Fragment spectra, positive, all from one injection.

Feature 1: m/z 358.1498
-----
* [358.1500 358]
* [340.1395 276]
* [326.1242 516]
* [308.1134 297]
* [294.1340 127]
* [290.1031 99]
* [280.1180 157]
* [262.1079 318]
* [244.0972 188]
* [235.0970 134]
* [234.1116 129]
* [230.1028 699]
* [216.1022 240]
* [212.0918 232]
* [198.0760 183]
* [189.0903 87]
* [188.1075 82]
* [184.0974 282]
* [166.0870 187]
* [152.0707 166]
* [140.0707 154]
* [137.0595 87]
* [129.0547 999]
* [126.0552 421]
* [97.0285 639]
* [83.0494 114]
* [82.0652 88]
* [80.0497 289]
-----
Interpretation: Ion formula C16H24NO8+; adduct and structure open. Retention 1.7 min.
Assigned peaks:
  m/z 358.1500 C16H24NO8+ precursor
  m/z 340.1395 C16H22NO7+
  m/z 326.1242 C15H20NO7+
  m/z 308.1134 C15H18NO6+
  m/z 294.1340 C15H20NO5+
  m/z 290.1031 C15H16NO5+
  m/z 280.1180 C14H18NO5+
  m/z 262.1079 C14H16NO4+
  m/z 244.0972 C14H14NO3+
  m/z 235.0970 C13H15O4+
  m/z 230.1028 C10H16NO5+
  m/z 216.1022 C13H14NO2+
  m/z 212.0918 C10H14NO4+
  m/z 198.0760 C9H12NO4+
  m/z 189.0903 C12H13O2+
  m/z 188.1075 C12H14NO+
  m/z 184.0974 C9H14NO3+
  m/z 166.0870 C9H12NO2+
  m/z 152.0707 C8H10NO2+
  m/z 140.0707 C7H10NO2+
  m/z 137.0595 C8H9O2+
  m/z 129.0547 C6H9O3+
  m/z 126.0552 C6H8NO2+
  m/z 97.0285 C5H5O2+
  m/z 83.0494 C5H7O+
  m/z 82.0652 C5H8N+
  m/z 80.0497 C5H6N+

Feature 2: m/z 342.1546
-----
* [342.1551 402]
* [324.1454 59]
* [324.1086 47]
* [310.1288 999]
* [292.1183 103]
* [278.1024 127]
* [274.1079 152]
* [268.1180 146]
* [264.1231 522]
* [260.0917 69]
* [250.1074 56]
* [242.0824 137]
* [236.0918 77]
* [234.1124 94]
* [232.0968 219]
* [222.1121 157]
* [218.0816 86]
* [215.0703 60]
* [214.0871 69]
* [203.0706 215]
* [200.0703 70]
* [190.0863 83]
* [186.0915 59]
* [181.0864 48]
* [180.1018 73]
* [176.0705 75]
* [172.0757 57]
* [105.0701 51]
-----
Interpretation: Tentative composition C16H24NO7+. Retention 2.1 min.
Assigned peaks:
  m/z 342.1551 C16H24NO7+ precursor
  m/z 324.1454 C16H22NO6+
  m/z 310.1288 C15H20NO6+
  m/z 292.1183 C15H18NO5+
  m/z 278.1024 C14H16NO5+
  m/z 274.1079 C15H16NO4+
  m/z 268.1180 C13H18NO5+
  m/z 264.1231 C14H18NO4+
  m/z 260.0917 C14H14NO4+
  m/z 250.1074 C13H16NO4+
  m/z 242.0824 C14H12NO3+
  m/z 236.0918 C12H14NO4+
  m/z 234.1124 C13H16NO3+
  m/z 232.0968 C13H14NO3+
  m/z 222.1121 C12H16NO3+
  m/z 215.0703 C13H11O3+
  m/z 214.0871 C13H12NO2+
  m/z 190.0863 C11H12NO2+
  m/z 186.0915 C12H12NO+
  m/z 181.0864 C10H13O3+
  m/z 180.1018 C10H14NO2+
  m/z 176.0705 C10H10NO2+
  m/z 172.0757 C11H10NO+
  m/z 105.0701 C8H9+

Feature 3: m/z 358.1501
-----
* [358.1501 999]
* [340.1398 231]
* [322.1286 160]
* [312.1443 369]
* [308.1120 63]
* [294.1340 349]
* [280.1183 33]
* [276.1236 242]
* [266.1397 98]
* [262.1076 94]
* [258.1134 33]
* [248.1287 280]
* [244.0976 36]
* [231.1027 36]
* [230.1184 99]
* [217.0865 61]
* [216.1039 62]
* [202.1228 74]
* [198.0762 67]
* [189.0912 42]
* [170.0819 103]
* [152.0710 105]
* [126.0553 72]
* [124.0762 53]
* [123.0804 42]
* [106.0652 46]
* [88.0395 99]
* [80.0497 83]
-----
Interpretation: Ion formula C16H24NO8+; adduct and structure open. Retention 2.4 min.
Assigned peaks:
  m/z 358.1501 C16H24NO8+ precursor
  m/z 340.1398 C16H22NO7+
  m/z 322.1286 C16H20NO6+
  m/z 312.1443 C15H22NO6+
  m/z 294.1340 C15H20NO5+
  m/z 280.1183 C14H18NO5+
  m/z 276.1236 C15H18NO4+
  m/z 266.1397 C14H20NO4+
  m/z 262.1076 C14H16NO4+
  m/z 258.1134 C15H16NO3+
  m/z 248.1287 C14H18NO3+
  m/z 244.0976 C14H14NO3+
  m/z 231.1027 C14H15O3+
  m/z 230.1184 C14H16NO2+
  m/z 217.0865 C13H13O3+
  m/z 202.1228 C13H16NO+
  m/z 198.0762 C9H12NO4+
  m/z 189.0912 C12H13O2+
  m/z 170.0819 C8H12NO3+
  m/z 152.0710 C8H10NO2+
  m/z 126.0553 C6H8NO2+
  m/z 124.0762 C7H10NO+
  m/z 123.0804 C8H11O+
  m/z 106.0652 C7H8N+
  m/z 88.0395 C3H6NO2+
  m/z 80.0497 C5H6N+

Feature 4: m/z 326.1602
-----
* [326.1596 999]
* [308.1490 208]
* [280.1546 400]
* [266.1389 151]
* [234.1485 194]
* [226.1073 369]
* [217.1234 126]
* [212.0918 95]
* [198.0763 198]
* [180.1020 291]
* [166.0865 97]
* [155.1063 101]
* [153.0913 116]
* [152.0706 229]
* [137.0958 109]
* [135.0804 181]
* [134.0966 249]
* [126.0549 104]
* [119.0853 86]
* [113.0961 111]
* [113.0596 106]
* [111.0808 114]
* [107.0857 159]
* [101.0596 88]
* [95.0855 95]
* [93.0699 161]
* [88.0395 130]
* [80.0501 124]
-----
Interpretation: Likely formula C16H23NO6 ([M+H]+, ion C16H24NO6+). Retention 2.6 min.
Assigned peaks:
  m/z 326.1596 C16H24NO6+ precursor
  m/z 308.1490 C16H22NO5+
  m/z 280.1546 C15H22NO4+
  m/z 266.1389 C14H20NO4+
  m/z 234.1485 C14H20NO2+
  m/z 226.1073 C11H16NO4+
  m/z 217.1234 C14H17O2+
  m/z 212.0918 C10H14NO4+
  m/z 198.0763 C9H12NO4+
  m/z 180.1020 C10H14NO2+
  m/z 166.0865 C9H12NO2+
  m/z 155.1063 C9H15O2+
  m/z 153.0913 C9H13O2+
  m/z 152.0706 C8H10NO2+
  m/z 137.0958 C9H13O+
  m/z 135.0804 C9H11O+
  m/z 134.0966 C9H12N+
  m/z 126.0549 C6H8NO2+
  m/z 119.0853 C9H11+
  m/z 113.0961 C7H13O+
  m/z 113.0596 C6H9O2+
  m/z 111.0808 C7H11O+
  m/z 107.0857 C8H11+
  m/z 101.0596 C5H9O2+
  m/z 95.0855 C7H11+
  m/z 93.0699 C7H9+
  m/z 88.0395 C3H6NO2+
  m/z 80.0501 C5H6N+

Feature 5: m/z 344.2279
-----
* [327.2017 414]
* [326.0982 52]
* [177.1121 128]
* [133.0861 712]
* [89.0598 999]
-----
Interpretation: C14H30O8, seen as [M+NH4]+; assigned to heptaethylene glycol, OCCOCCOCCOCCOCCOCCOCCO. Retention 3.2 min.
Assigned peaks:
  m/z 327.2017 C14H31O8+
  m/z 177.1121 C8H17O4+ from *CCOCCOCCOCCO
  m/z 133.0861 C6H13O3+ from *CCOCCOCCO
  m/z 89.0598 C4H9O2+ from *CCOCCO
Chance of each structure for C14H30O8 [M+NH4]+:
  0.96 heptaethylene glycol, OCCOCCOCCOCCOCCOCCOCCO
  0.04 none of these

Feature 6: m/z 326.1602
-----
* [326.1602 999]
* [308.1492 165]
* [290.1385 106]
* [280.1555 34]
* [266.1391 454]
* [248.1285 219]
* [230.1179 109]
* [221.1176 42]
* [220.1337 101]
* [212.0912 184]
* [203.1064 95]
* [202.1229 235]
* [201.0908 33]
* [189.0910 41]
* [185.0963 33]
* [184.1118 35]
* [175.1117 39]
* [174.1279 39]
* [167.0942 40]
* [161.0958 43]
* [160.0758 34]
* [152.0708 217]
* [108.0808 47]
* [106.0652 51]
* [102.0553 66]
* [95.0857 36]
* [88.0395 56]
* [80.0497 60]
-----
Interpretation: Likely formula C16H23NO6 ([M+H]+, ion C16H24NO6+). Retention 3.4 min.
Assigned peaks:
  m/z 326.1602 C16H24NO6+ precursor
  m/z 308.1492 C16H22NO5+
  m/z 290.1385 C16H20NO4+
  m/z 280.1555 C15H22NO4+
  m/z 266.1391 C14H20NO4+
  m/z 248.1285 C14H18NO3+
  m/z 230.1179 C14H16NO2+
  m/z 221.1176 C13H17O3+
  m/z 220.1337 C13H18NO2+
  m/z 212.0912 C10H14NO4+
  m/z 203.1064 C13H15O2+
  m/z 202.1229 C13H16NO+
  m/z 201.0908 C13H13O2+
  m/z 189.0910 C12H13O2+
  m/z 185.0963 C13H13O+
  m/z 184.1118 C13H14N+
  m/z 175.1117 C12H15O+
  m/z 174.1279 C12H16N+
  m/z 161.0958 C11H13O+
  m/z 160.0758 C10H10NO+
  m/z 152.0708 C8H10NO2+
  m/z 108.0808 C7H10N+
  m/z 106.0652 C7H8N+
  m/z 102.0553 C4H8NO2+
  m/z 95.0857 C7H11+
  m/z 88.0395 C3H6NO2+
  m/z 80.0497 C5H6N+

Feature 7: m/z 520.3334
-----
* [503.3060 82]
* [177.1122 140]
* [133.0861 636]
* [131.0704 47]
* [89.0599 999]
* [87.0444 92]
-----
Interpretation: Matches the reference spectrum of undecaethylene glycol. Formula C22H46O12, ion [M+NH4]+, structure OCCOCCOCCOCCOCCOCCOCCOCCOCCOCCOCCO. Retention 4.1 min.
Assigned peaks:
  m/z 503.3060 C22H47O12+
  m/z 177.1122 C8H17O4+ from *CCOCCOCCOCCO
  m/z 133.0861 C6H13O3+ from *CCOCCOCCO
  m/z 131.0704 C6H11O3+
  m/z 89.0599 C4H9O2+ from *CCOCCO
  m/z 87.0444 C4H7O2+

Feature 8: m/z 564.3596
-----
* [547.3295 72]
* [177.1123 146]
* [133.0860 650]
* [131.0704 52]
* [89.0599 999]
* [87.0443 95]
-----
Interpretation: Formula C24H50O13, ion [M+NH4]+. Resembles dodecaethylene glycol (OCCOCCOCCOCCOCCOCCOCCOCCOCCOCCOCCOCCO) but not peak for peak; possibly an isomer. Retention 4.3 min.
Assigned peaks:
  m/z 177.1123 C8H17O4+
  m/z 133.0860 C6H13O3+
  m/z 131.0704 C6H11O3+
  m/z 89.0599 C4H9O2+
  m/z 87.0443 C4H7O2+

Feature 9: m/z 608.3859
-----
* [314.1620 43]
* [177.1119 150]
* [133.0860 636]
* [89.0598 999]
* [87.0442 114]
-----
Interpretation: C26H54O14, seen as [M+NH4]+; assigned to HO-PEG13-OH, OCCOCCOCCOCCOCCOCCOCCOCCOCCOCCOCCOCCOCCO. Class: Organooxygen compounds. Retention 4.5 min.
Assigned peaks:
  m/z 177.1119 C8H17O4+ from *CCOCCOCCOCCO
  m/z 133.0860 C6H13O3+ from *CCOCCOCCO
  m/z 89.0598 C4H9O2+ from *CCOCCO
  m/z 87.0442 C4H7O2+
Chance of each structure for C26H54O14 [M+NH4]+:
  0.96 HO-PEG13-OH, OCCOCCOCCOCCOCCOCCOCCOCCOCCOCCOCCOCCOCCO
  0.04 none of these

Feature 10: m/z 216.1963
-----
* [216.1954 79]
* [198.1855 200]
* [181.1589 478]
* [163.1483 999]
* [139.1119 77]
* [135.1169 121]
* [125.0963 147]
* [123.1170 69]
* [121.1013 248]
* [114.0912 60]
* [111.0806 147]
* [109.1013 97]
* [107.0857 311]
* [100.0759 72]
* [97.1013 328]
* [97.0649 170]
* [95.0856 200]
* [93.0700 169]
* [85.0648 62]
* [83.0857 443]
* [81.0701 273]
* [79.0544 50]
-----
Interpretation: Ion formula C12H26NO2+; adduct and structure open. Retention 6.6 min.
Assigned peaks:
  m/z 216.1954 C12H26NO2+ precursor
  m/z 198.1855 C12H24NO+
  m/z 181.1589 C12H21O+
  m/z 163.1483 C12H19+
  m/z 139.1119 C9H15O+
  m/z 135.1169 C10H15+
  m/z 123.1170 C9H15+
  m/z 121.1013 C9H13+
  m/z 114.0912 C6H12NO+
  m/z 111.0806 C7H11O+
  m/z 109.1013 C8H13+
  m/z 107.0857 C8H11+
  m/z 100.0759 C5H10NO+
  m/z 97.1013 C7H13+
  m/z 97.0649 C6H9O+
  m/z 95.0856 C7H11+
  m/z 93.0700 C7H9+
  m/z 85.0648 C5H9O+
  m/z 83.0857 C6H11+
  m/z 81.0701 C6H9+
  m/z 79.0544 C6H7+

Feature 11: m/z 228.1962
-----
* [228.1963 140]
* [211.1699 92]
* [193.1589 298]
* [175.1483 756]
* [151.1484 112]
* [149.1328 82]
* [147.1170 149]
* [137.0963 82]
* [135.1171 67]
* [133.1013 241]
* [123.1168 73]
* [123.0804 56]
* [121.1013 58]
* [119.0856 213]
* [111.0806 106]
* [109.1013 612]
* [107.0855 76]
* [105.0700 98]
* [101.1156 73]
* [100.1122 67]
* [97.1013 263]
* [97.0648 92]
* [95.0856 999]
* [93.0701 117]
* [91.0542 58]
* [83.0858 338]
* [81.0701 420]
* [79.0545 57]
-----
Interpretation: Ion formula C13H26NO2+; adduct and structure open. Retention 9.2 min.
Assigned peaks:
  m/z 228.1963 C13H26NO2+ precursor
  m/z 211.1699 C13H23O2+
  m/z 193.1589 C13H21O+
  m/z 175.1483 C13H19+
  m/z 151.1484 C11H19+
  m/z 149.1328 C11H17+
  m/z 147.1170 C11H15+
  m/z 135.1171 C10H15+
  m/z 133.1013 C10H13+
  m/z 123.1168 C9H15+
  m/z 123.0804 C8H11O+
  m/z 121.1013 C9H13+
  m/z 119.0856 C9H11+
  m/z 111.0806 C7H11O+
  m/z 109.1013 C8H13+
  m/z 107.0855 C8H11+
  m/z 105.0700 C8H9+
  m/z 100.1122 C6H14N+
  m/z 97.1013 C7H13+
  m/z 97.0648 C6H9O+
  m/z 95.0856 C7H11+
  m/z 93.0701 C7H9+
  m/z 91.0542 C7H7+
  m/z 83.0858 C6H11+
  m/z 81.0701 C6H9+
  m/z 79.0545 C6H7+

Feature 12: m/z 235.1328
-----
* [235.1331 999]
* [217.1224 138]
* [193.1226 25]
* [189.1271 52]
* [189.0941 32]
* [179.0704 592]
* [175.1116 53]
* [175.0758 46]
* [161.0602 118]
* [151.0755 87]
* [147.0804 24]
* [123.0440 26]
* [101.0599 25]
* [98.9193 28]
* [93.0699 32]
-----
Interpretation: Ion formula C14H19O3+; adduct and structure open. Retention 9.4 min.
Assigned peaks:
  m/z 235.1331 C14H19O3+ precursor
  m/z 217.1224 C14H17O2+
  m/z 193.1226 C12H17O2+
  m/z 189.1271 C13H17O+
  m/z 179.0704 C10H11O3+
  m/z 175.1116 C12H15O+
  m/z 175.0758 C11H11O2+
  m/z 161.0602 C10H9O2+
  m/z 151.0755 C9H11O2+
  m/z 147.0804 C10H11O+
  m/z 123.0440 C7H7O2+
  m/z 101.0599 C5H9O2+
  m/z 93.0699 C7H9+

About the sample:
Mass spectrometer: Q Exactive
Sample: method: Q Exactive; run type: standard; material: dainic acid A
Study: 220420 EcoHABMBARI0421 EnvMetabOrbi
Accession: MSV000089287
